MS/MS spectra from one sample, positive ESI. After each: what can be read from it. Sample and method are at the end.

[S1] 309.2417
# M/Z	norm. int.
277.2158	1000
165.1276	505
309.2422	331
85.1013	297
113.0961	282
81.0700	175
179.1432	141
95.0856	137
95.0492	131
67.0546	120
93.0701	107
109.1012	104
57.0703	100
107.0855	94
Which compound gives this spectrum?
The ion is C19H33O3+. Class: Fatty Acyls. (p = 1.00). tR 306 s.
Peak formulas, by exact mass: 57.0703 C4H9+; 67.0546 C5H7+; 81.0700 C6H9+; 85.1013 C6H13+; 93.0701 C7H9+; 95.0492 C6H7O+; 95.0856 C7H11+; 107.0855 C8H11+; 109.1012 C8H13+; 113.0961 C7H13O+; 165.1276 C11H17O+; 179.1432 C12H19O+; 277.2158 C18H29O2+; 309.2422 C19H33O3+ precursor

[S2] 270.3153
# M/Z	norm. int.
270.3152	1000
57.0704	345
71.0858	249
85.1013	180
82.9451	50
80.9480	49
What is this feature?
The ion is C18H40N+. Class: Organonitrogen compounds. (p = 1.00). tR 302 s.
Peak formulas, by exact mass: 57.0704 C4H9+; 71.0858 C5H11+; 85.1013 C6H13+; 270.3152 C18H40N+ precursor

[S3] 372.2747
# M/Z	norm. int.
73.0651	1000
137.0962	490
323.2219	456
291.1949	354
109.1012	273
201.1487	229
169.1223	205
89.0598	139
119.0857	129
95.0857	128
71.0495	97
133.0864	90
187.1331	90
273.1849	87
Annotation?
Ion C20H38NO5+, likely [M+NH4]+ of C20H34O5; structure open. (p = 0.98). tR 300 s.
Peak formulas, by exact mass: 71.0495 C4H7O+; 73.0651 C4H9O+; 95.0857 C7H11+; 109.1012 C8H13+; 119.0857 C9H11+; 137.0962 C9H13O+; 169.1223 C10H17O2+; 187.1331 C10H19O3+; 201.1487 C11H21O3+; 273.1849 C18H25O2+; 291.1949 C18H27O3+; 323.2219 C19H31O4+

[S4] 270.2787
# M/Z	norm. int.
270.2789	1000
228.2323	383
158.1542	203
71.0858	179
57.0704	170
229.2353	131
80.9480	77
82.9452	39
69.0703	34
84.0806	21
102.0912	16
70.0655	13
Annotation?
Ion C17H36NO+, likely [M+H]+ of C17H35NO; structure open. (p = 0.97). tR 324 s.
Peak formulas, by exact mass: 57.0704 C4H9+; 69.0703 C5H9+; 71.0858 C5H11+; 84.0806 C5H10N+; 102.0912 C5H12NO+; 158.1542 C9H20NO+; 228.2323 C14H30NO+; 270.2789 C17H36NO+ precursor

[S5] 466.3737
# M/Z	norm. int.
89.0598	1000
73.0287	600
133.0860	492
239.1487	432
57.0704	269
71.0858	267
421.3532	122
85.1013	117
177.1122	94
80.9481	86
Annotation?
Ion C24H52NO7+, likely [M+NH4]+ of C24H48O7; structure open. Class: Carboxylic acids and derivatives. (p = 0.90). tR 332 s.
Candidates for C24H48O7 [M+NH4]+, with the chance of each: CCCCCCCCCCCCCC(=O)OCCOCCOCCOCCOCCO, p=0.07; CCCCCCCCCCCCCOCCOCCOCCOCCOCCOC=O (in silico), p=0.07; CCCCCCCCCCCCOCCOCCOCCOCCOCCOC(C)=O, p=0.04; not listed, p=0.82
Peak formulas, by exact mass: 57.0704 C4H9+; 71.0858 C5H11+; 73.0287 C3H5O2+; 85.1013 C6H13+; 239.1487 C10H23O6+; 421.3532 C23H49O6+

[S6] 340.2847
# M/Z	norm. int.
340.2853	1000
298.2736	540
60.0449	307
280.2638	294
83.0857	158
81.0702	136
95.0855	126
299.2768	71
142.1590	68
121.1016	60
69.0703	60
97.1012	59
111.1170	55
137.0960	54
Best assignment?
The ion is C20H38NO3+. (p = 1.00). tR 300 s.
Peak formulas, by exact mass: 60.0449 C2H6NO+; 69.0703 C5H9+; 81.0702 C6H9+; 83.0857 C6H11+; 95.0855 C7H11+; 97.1012 C7H13+; 111.1170 C8H15+; 121.1016 C9H13+; 137.0960 C9H13O+; 142.1590 C9H20N+; 280.2638 C18H34NO+; 298.2736 C18H36NO2+; 340.2853 C20H38NO3+ precursor

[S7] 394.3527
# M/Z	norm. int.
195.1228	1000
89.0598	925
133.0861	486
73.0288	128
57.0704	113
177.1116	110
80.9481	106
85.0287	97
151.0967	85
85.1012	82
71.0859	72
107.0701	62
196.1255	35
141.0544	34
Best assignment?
Ion C21H48NO5+, likely [M+NH4]+ of C21H44O5; structure open. Class: Organooxygen compounds. (p = 0.97). tR 309 s.
Candidates for C21H44O5 [M+NH4]+, with the chance of each: 2-[2-[2-(2-tridecoxyethoxy)ethoxy]ethoxy]ethanol, CCCCCCCCCCCCCOCCOCCOCCOCCO, p=0.13; 2-[2-[2-(2-tridecan-7-yloxyethoxy)ethoxy]ethoxy]ethanol, CCCCCCC(CCCCCC)OCCOCCOCCOCCO, p=0.06; CCCCCCCCCCCC(C)OCCOCCOCCOCCO (in silico), p=0.04; not listed, p=0.77
Peak formulas, by exact mass: 57.0704 C4H9+; 71.0859 C5H11+; 73.0288 C3H5O2+; 85.0287 C4H5O2+; 85.1012 C6H13+; 107.0701 C4H11O3+; 151.0967 C6H15O4+; 195.1228 C8H19O5+

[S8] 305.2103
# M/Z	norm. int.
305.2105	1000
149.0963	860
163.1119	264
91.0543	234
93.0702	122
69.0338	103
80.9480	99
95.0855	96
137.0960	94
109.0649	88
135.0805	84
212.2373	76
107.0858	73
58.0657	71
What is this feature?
The ion is C19H29O3+. (p = 0.99). tR 298 s.
Peak formulas, by exact mass: 69.0338 C4H5O+; 91.0543 C7H7+; 93.0702 C7H9+; 95.0855 C7H11+; 107.0858 C8H11+; 109.0649 C7H9O+; 135.0805 C9H11O+; 137.0960 C9H13O+; 149.0963 C10H13O+; 163.1119 C11H15O+; 305.2105 C19H29O3+ precursor

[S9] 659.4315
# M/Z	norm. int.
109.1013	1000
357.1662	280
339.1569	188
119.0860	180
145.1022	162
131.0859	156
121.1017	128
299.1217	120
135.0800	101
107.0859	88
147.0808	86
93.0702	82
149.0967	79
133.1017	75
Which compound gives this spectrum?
Formula C42H58O6, ion [M+H]+. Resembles Fucoxanthin (CC(=O)OC1CC(C)(C)C(=C=CC(C)=CC=CC(C)=CC=CC=C(C)C=CC=C(C)C(=O)CC23OC2(C)CC(O)CC3(C)C)C(C)(O)C1) but not peak for peak; possibly an isomer. (Prenol lipids). tR 321 s.
Peak formulas, by exact mass: 93.0702 C7H9+; 107.0859 C8H11+; 109.1013 C8H13+; 119.0860 C9H11+; 121.1017 C9H13+; 131.0859 C10H11+; 133.1017 C10H13+; 135.0800 C9H11O+; 145.1022 C11H13+; 147.0808 C10H11O+; 149.0967 C10H13O+

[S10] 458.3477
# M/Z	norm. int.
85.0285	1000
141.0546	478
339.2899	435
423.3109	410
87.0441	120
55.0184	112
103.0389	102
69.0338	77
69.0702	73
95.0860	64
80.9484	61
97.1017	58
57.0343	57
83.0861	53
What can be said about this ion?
Ion C25H48NO6+, likely [M+NH4]+ of C25H44O6; structure open. Class: Glycerolipids. (p = 0.99). tR 332 s.
Peak formulas, by exact mass: 55.0184 C3H3O+; 57.0343 C3H5O+; 69.0338 C4H5O+; 69.0702 C5H9+; 83.0861 C6H11+; 85.0285 C4H5O2+; 87.0441 C4H7O2+; 95.0860 C7H11+; 97.1017 C7H13+; 103.0389 C4H7O3+; 141.0546 C7H9O3+; 339.2899 C21H39O3+; 423.3109 C25H43O5+

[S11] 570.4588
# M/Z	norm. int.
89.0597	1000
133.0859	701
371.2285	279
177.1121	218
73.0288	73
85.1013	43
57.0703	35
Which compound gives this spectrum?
Ion C29H64NO9+, likely [M+NH4]+ of C29H60O9; structure open. Class: Organooxygen compounds. (p = 0.95). tR 305 s.
Candidates for C29H60O9 [M+NH4]+, with the chance of each: CCCCCCCCCCCC(C)OCCOCCOCCOCCOCCOCCOCCOCCO, p=0.26; CCCCCCCCCCCCCOCCOCCOCCOCCOCCOCCOCCOCCO, p=0.14; CCCCCCCCCCC(CC)OCCOCCOCCOCCOCCOCCOCCOCCO (in silico), p=0.04; CCCCCCC(CCCCCC)OCCOCCOCCOCCOCCOCCOCCOCCO (in silico), p=0.03; not listed, p=0.53
Peak formulas, by exact mass: 73.0288 C3H5O2+; 85.1013 C6H13+; 89.0597 C4H9O2+; 133.0859 C6H13O3+; 177.1121 C8H17O4+; 371.2285 C16H35O9+

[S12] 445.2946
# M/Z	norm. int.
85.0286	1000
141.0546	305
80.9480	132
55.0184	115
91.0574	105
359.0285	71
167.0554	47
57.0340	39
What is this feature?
The ion is C27H41O5+. (p = 0.98). tR 310 s.
Peak formulas, by exact mass: 55.0184 C3H3O+; 85.0286 C4H5O2+; 141.0546 C7H9O3+

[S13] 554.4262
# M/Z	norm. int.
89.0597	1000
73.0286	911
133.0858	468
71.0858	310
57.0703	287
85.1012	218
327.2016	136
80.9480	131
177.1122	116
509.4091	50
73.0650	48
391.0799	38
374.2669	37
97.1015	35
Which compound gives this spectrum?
Ion C28H60NO9+, likely [M+NH4]+ of C28H56O9; structure open. (p = 0.99). tR 328 s.
Candidates for C28H56O9 [M+NH4]+, with the chance of each: CCCCCCCCCCCCCC(=O)OCCOCCOCCOCCOCCOCCOCCO, p=0.25; not listed, p=0.75
Peak formulas, by exact mass: 57.0703 C4H9+; 71.0858 C5H11+; 73.0286 C3H5O2+; 73.0650 C4H9O+; 85.1012 C6H13+; 89.0597 C4H9O2+; 133.0858 C6H13O3+; 177.1122 C8H17O4+; 327.2016 C14H31O8+

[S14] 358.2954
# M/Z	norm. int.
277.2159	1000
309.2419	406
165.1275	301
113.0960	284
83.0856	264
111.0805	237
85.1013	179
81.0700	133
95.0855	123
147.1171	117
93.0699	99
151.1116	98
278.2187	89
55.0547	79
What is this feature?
The ion is C20H40NO4+. (p = 0.96). tR 312 s.
Peak formulas, by exact mass: 55.0547 C4H7+; 81.0700 C6H9+; 83.0856 C6H11+; 85.1013 C6H13+; 93.0699 C7H9+; 95.0855 C7H11+; 111.0805 C7H11O+; 113.0960 C7H13O+; 147.1171 C11H15+; 151.1116 C10H15O+; 165.1275 C11H17O+; 277.2159 C18H29O2+; 309.2419 C19H33O3+

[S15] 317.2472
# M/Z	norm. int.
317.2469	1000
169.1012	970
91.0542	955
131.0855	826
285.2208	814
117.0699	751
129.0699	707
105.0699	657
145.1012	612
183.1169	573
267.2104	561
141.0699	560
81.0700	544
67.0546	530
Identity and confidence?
The ion is C21H33O2+. (p = 1.00). tR 298 s.
Peak formulas, by exact mass: 67.0546 C5H7+; 81.0700 C6H9+; 91.0542 C7H7+; 105.0699 C8H9+; 117.0699 C9H9+; 129.0699 C10H9+; 131.0855 C10H11+; 141.0699 C11H9+; 145.1012 C11H13+; 169.1012 C13H13+; 267.2104 C20H27+; 285.2208 C20H29O+; 317.2469 C21H33O2+ precursor

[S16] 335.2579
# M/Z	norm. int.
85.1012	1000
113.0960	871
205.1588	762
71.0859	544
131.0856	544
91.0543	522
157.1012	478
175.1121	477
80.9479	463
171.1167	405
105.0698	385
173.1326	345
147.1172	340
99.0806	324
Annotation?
The ion is C21H35O3+. (p = 0.99). tR 318 s.
Peak formulas, by exact mass: 71.0859 C5H11+; 85.1012 C6H13+; 91.0543 C7H7+; 99.0806 C6H11O+; 105.0698 C8H9+; 113.0960 C7H13O+; 131.0856 C10H11+; 147.1172 C11H15+; 157.1012 C12H13+; 171.1167 C13H15+; 173.1326 C13H17+; 175.1121 C12H15O+; 205.1588 C14H21O+

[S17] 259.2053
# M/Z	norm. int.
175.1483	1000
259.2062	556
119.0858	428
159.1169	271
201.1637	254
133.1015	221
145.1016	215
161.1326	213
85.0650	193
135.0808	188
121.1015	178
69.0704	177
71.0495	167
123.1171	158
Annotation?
The ion is C18H27O+. Class: Prenol lipids. (p = 1.00). tR 313 s.
Peak formulas, by exact mass: 69.0704 C5H9+; 71.0495 C4H7O+; 85.0650 C5H9O+; 119.0858 C9H11+; 121.1015 C9H13+; 123.1171 C9H15+; 133.1015 C10H13+; 135.0808 C9H11O+; 145.1016 C11H13+; 159.1169 C12H15+; 161.1326 C12H17+; 175.1483 C13H19+; 201.1637 C15H21+; 259.2062 C18H27O+ precursor

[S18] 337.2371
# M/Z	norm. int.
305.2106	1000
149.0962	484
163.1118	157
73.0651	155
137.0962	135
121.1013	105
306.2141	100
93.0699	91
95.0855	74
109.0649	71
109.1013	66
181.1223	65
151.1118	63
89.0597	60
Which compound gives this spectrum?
Ion C20H33O4+, likely [M+H]+ of C20H32O4; structure open. (p = 0.94). tR 298 s.
Peak formulas, by exact mass: 73.0651 C4H9O+; 93.0699 C7H9+; 95.0855 C7H11+; 109.0649 C7H9O+; 109.1013 C8H13+; 121.1013 C9H13+; 137.0962 C9H13O+; 149.0962 C10H13O+; 151.1118 C10H15O+; 163.1118 C11H15O+; 181.1223 C11H17O2+; 305.2106 C19H29O3+

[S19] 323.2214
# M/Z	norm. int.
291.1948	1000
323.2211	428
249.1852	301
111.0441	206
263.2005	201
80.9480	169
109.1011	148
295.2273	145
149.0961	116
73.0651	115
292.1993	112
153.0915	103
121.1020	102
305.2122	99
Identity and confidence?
The ion is C19H31O4+. (p = 0.99). tR 300 s.
Peak formulas, by exact mass: 73.0651 C4H9O+; 109.1011 C8H13+; 111.0441 C6H7O2+; 121.1020 C9H13+; 149.0961 C10H13O+; 153.0915 C9H13O2+; 249.1852 C16H25O2+; 263.2005 C17H27O2+; 291.1948 C18H27O3+; 295.2273 C18H31O3+; 305.2122 C19H29O3+; 323.2211 C19H31O4+ precursor

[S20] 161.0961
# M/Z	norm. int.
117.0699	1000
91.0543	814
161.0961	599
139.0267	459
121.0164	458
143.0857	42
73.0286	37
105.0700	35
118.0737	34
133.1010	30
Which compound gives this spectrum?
The ion is C11H13O+. (p = 1.00). tR 300 s.
Candidates, with the chance of each: 5-phenylvaleric acid, O=C(O)CCCCc1ccccc1 as [M+H-H2O]+, p=0.06; 3-Phenylpent-4-enal, C=CC(CC=O)c1ccccc1 as [M+H]+, p=0.06; 5-hydroxy-5-phenylpentanal, O=CCCCC(O)c1ccccc1 as [M+H-H2O]+, p=0.04; not listed, p=0.84
Peak formulas, by exact mass: 91.0543 C7H7+; 117.0699 C9H9+; 143.0857 C11H11+; 161.0961 C11H13O+ precursor

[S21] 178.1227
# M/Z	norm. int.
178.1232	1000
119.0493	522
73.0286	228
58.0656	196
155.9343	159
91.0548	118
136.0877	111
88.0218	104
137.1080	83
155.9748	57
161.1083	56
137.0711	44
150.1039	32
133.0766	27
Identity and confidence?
The ion is C11H16NO+. (p = 1.00). tR 328 s.
Candidates for C11H16NO [M]+, with the chance of each: trimethyl(phenacyl)azanium, C[N+](C)(C)CC(=O)c1ccccc1, p=0.40; (2-formylphenyl)methyl-trimethylazanium, C[N+](C)(C)Cc1ccccc1C=O, p=0.14; (3-formylphenyl)methyl-trimethylazanium, C[N+](C)(C)Cc1cccc(C=O)c1, p=0.10; (4-formylphenyl)methyl-trimethylazanium, C[N+](C)(C)Cc1ccc(C=O)cc1, p=0.03; not listed, p=0.33
Peak formulas, by exact mass: 58.0656 C3H8N+; 91.0548 C7H7+; 119.0493 C8H7O+; 136.0877 C9H12O+•; 178.1232 C11H16NO+ precursor

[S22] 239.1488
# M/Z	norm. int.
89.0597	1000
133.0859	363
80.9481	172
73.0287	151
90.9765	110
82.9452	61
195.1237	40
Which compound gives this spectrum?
Best structure, with high confidence: pentaethylene glycol, OCCOCCOCCOCCOCCO (C10H22O6, [M+H]+). Class: Organooxygen compounds. (p = 0.91). tR 331 s.
Candidates for C10H22O6 [M+H]+, with the chance of each: pentaethylene glycol, OCCOCCOCCOCCOCCO, p=0.91; not listed, p=0.09
Peak formulas, by exact mass: 73.0287 C3H5O2+; 89.0597 C4H9O2+ from *CCOCCO; 133.0859 C6H13O3+ from *CCOCCOCCO; 195.1237 C8H19O5+

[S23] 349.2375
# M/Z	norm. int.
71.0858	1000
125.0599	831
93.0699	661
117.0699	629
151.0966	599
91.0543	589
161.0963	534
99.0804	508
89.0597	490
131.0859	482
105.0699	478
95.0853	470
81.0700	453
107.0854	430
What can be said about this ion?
The ion is C21H33O4+. (p = 1.00). tR 307 s.
Peak formulas, by exact mass: 71.0858 C5H11+; 81.0700 C6H9+; 91.0543 C7H7+; 93.0699 C7H9+; 95.0853 C7H11+; 99.0804 C6H11O+; 105.0699 C8H9+; 107.0854 C8H11+; 117.0699 C9H9+; 125.0599 C7H9O2+; 131.0859 C10H11+; 151.0966 C6H15O4+; 161.0963 C11H13O+

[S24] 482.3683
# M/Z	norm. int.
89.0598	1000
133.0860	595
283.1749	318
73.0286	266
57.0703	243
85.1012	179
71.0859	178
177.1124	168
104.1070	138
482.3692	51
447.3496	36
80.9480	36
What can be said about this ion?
The ion is C24H52NO8+. Class: Carboxylic acids and derivatives. (p = 0.97). tR 304 s.
Peak formulas, by exact mass: 57.0703 C4H9+; 71.0859 C5H11+; 73.0286 C3H5O2+; 85.1012 C6H13+; 89.0598 C4H9O2+; 133.0860 C6H13O3+; 177.1124 C8H17O4+; 283.1749 C12H27O7+; 482.3692 C24H52NO8+ precursor

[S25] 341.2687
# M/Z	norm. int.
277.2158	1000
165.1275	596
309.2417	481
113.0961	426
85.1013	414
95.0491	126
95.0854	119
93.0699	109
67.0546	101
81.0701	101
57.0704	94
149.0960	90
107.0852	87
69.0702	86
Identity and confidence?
Ion C20H37O4+, likely [M+H]+ of C20H36O4; structure open. (p = 0.95). tR 306 s.
Peak formulas, by exact mass: 57.0704 C4H9+; 67.0546 C5H7+; 69.0702 C5H9+; 81.0701 C6H9+; 85.1013 C6H13+; 93.0699 C7H9+; 95.0491 C6H7O+; 95.0854 C7H11+; 107.0852 C8H11+; 113.0961 C7H13O+; 149.0960 C10H13O+; 165.1275 C11H17O+; 277.2158 C18H29O2+; 309.2417 C19H33O3+

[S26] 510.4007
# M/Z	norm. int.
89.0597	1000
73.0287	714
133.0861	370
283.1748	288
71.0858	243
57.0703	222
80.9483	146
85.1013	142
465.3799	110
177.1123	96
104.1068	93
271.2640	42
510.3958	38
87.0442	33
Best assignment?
Ion C26H56NO8+, likely [M+NH4]+ of C26H52O8; structure open. Class: Carboxylic acids and derivatives. (p = 0.97). tR 330 s.
Candidates for C26H52O8 [M+NH4]+, with the chance of each: CCCCCCCCCCCCCOCCOCCOCCOCCOCCOCCOC=O (in silico), p=0.05; CCCCCCCCCCCCCC(=O)OCCOCCOCCOCCOCCOCCO, p=0.05; not listed, p=0.90
Peak formulas, by exact mass: 57.0703 C4H9+; 71.0858 C5H11+; 73.0287 C3H5O2+; 85.1013 C6H13+; 89.0597 C4H9O2+; 133.0861 C6H13O3+; 177.1123 C8H17O4+; 271.2640 C17H35O2+; 283.1748 C12H27O7+; 465.3799 C25H53O7+; 510.3958 C26H56NO8+ precursor

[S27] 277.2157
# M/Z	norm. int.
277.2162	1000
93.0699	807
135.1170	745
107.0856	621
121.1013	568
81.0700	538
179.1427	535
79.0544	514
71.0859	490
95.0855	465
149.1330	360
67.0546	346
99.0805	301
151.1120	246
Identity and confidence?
The ion is C18H29O2+. (p = 1.00). tR 309 s.
Peak formulas, by exact mass: 67.0546 C5H7+; 71.0859 C5H11+; 79.0544 C6H7+; 81.0700 C6H9+; 93.0699 C7H9+; 95.0855 C7H11+; 99.0805 C6H11O+; 107.0856 C8H11+; 121.1013 C9H13+; 135.1170 C10H15+; 149.1330 C11H17+; 151.1120 C10H15O+; 179.1427 C12H19O+; 277.2162 C18H29O2+ precursor

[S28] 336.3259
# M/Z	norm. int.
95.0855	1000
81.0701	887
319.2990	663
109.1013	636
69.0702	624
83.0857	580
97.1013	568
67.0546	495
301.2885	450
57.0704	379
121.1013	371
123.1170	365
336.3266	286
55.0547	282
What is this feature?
Ion C22H42NO+, likely [M+H]+ of C22H41NO; structure open. (p = 0.93). tR 302 s.
Peak formulas, by exact mass: 55.0547 C4H7+; 57.0704 C4H9+; 67.0546 C5H7+; 69.0702 C5H9+; 81.0701 C6H9+; 83.0857 C6H11+; 95.0855 C7H11+; 97.1013 C7H13+; 109.1013 C8H13+; 121.1013 C9H13+; 123.1170 C9H15+; 301.2885 C22H37+; 319.2990 C22H39O+; 336.3266 C22H42NO+ precursor

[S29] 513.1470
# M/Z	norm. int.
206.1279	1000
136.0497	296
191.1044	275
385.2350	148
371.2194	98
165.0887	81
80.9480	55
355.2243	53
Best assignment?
Unassigned. tR 322 s.

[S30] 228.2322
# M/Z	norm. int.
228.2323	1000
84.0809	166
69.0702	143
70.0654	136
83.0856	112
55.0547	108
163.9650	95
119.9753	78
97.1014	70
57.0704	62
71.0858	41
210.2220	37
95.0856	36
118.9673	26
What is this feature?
The ion is C14H30NO+. (p = 1.00). tR 322 s.
Peak formulas, by exact mass: 55.0547 C4H7+; 57.0704 C4H9+; 69.0702 C5H9+; 70.0654 C4H8N+; 71.0858 C5H11+; 83.0856 C6H11+; 84.0809 C5H10N+; 95.0856 C7H11+; 97.1014 C7H13+; 210.2220 C14H28N+; 228.2323 C14H30NO+ precursor

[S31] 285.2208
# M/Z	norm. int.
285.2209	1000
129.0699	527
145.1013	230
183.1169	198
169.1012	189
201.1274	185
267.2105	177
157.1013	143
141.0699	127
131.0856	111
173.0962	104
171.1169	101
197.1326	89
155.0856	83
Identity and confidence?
The ion is C20H29O+. (p = 1.00). tR 299 s.
Peak formulas, by exact mass: 129.0699 C10H9+; 131.0856 C10H11+; 141.0699 C11H9+; 145.1013 C11H13+; 155.0856 C12H11+; 157.1013 C12H13+; 169.1012 C13H13+; 171.1169 C13H15+; 173.0962 C12H13O+; 183.1169 C14H15+; 197.1326 C15H17+; 201.1274 C14H17O+; 267.2105 C20H27+; 285.2209 C20H29O+ precursor

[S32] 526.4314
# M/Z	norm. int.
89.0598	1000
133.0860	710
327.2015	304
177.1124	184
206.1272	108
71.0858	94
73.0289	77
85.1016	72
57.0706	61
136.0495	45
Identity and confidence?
Ion C27H60NO8+, likely [M+NH4]+ of C27H56O8; structure open. Class: Organooxygen compounds. (p = 0.97). tR 305 s.
Candidates for C27H56O8 [M+NH4]+, with the chance of each: CCCCCCCCCCCCCOCCOCCOCCOCCOCCOCCOCCO, p=0.19; CCCCCCCCCCCC(C)OCCOCCOCCOCCOCCOCCOCCO (in silico), p=0.10; not listed, p=0.71
Peak formulas, by exact mass: 57.0706 C4H9+; 71.0858 C5H11+; 73.0289 C3H5O2+; 85.1016 C6H13+; 327.2015 C14H31O8+

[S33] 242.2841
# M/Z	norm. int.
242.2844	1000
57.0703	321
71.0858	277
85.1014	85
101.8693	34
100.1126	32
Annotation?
The ion is C16H36N+. Class: Organonitrogen compounds. (p = 1.00). tR 313 s.
Peak formulas, by exact mass: 57.0703 C4H9+; 71.0858 C5H11+; 85.1014 C6H13+; 100.1126 C6H14N+; 242.2844 C16H36N+ precursor

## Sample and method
Source given for the study: environmental samples
Mass spectrometer: Q Exactive
Preparation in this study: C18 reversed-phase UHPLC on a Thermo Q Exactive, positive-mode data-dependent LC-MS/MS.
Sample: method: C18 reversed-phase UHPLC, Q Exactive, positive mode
Project: EMP 500 Metabolomics
Repository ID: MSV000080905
